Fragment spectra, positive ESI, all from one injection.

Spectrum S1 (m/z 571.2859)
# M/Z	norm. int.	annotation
571.2853	1.00	C30H44NaO9+ precursor
485.2859	0.27	C27H42NaO6+ loss of C3H2O3
429.2596	0.12	C24H38NaO5+
467.2740	0.10	C27H40NaO5+
527.2973	0.09	C29H44NaO7+ loss of CO2
285.1843	0.06	C19H25O2+
191.1064	0.06	C12H15O2+
430.2630	0.05
164.0079	0.05	C6H5NaO4+•
553.2762	0.05	C30H42NaO8+ loss of H2O
Annotation?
Likely formula C30H44O9 ([M+Na]+, ion C30H44NaO9+). (p = 0.97). Eluted at 328 s.

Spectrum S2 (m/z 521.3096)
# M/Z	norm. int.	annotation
283.1687	1.00	C19H23O2+
85.0646	0.71	C5H9O+
113.0594	0.54	C6H9O2+
265.1582	0.40	C19H21O+
503.3003	0.32	C29H43O7+ loss of H2O
223.1479	0.30	C17H19+
191.1062	0.27	C12H15O2+
67.0542	0.20	C5H7+
342.1309	0.17	C16H22O8+•
95.0490	0.15	C6H7O+
Annotation?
Composition C29H45O8+; not identified further. (p = 1.00). Eluted at 328 s.

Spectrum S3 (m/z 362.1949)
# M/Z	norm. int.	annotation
123.0438	1.00	C7H7O2+
165.0907	0.85	C10H13O2+
161.0593	0.83	C10H9O2+
167.1063	0.62	C10H15O2+
345.1687	0.42	C20H25O5+ loss of NH3
139.1115	0.27	C9H15O+
179.0699	0.21	C10H11O3+
137.0595	0.16	C8H9O2+
162.0626	0.14
163.0751	0.13	C10H11O2+
Which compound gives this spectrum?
Likely formula C20H24O5 ([M+NH4]+, ion C20H28NO5+). (p = 0.97). Eluted at 330 s.

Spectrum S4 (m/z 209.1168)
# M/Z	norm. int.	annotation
209.1167	1.00	C12H17O3+ precursor
167.1063	0.33	C10H15O2+ loss of C2H2O
109.1010	0.30	C8H13+
95.0853	0.20	C7H11+
137.0959	0.19	C9H13O+ loss of C3H4O2
67.0542	0.13	C5H7+
139.0751	0.08	C8H11O2+ loss of C4H6O
168.1099	0.07
81.0697	0.06	C6H9+
93.0697	0.05	C7H9+
Annotation?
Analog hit: a known compound | CC1(C)C2CCC1(C(=O)O)C(=O)C2 | [M+H-H2O]+ | delta +44.0262 | +C2H4O. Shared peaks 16, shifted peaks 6. Ion formula C12H17O3+. The formula is firmer than the structure. Eluted at 335 s.

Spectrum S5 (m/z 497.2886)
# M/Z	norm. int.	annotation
113.0594	1.00	C6H9O2+
251.1789	0.99	C19H23+
497.2878	0.91	C30H41O6+ precursor
95.0489	0.43	C6H7O+
375.2671	0.39	C27H35O+
269.1894	0.39	C19H25O+
97.0646	0.35	C6H9O+
157.1008	0.31	C12H13+
479.2782	0.30	C30H39O5+ loss of H2O
279.2101	0.29	C21H27+
Best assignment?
Composition C30H41O6+; not identified further. Likely class: Steroids and steroid derivatives. (p = 0.98). Eluted at 341 s.

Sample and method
Species: Alternaria
Instrument: Q Exactive
Time: 3 weeks
Material: fungal culture extract
Method: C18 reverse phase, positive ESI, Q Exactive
Extract: ethyl acetate
Study: Chemical and Genetic Fungal Diversity
Keywords: LCMS, ALTERNARIA
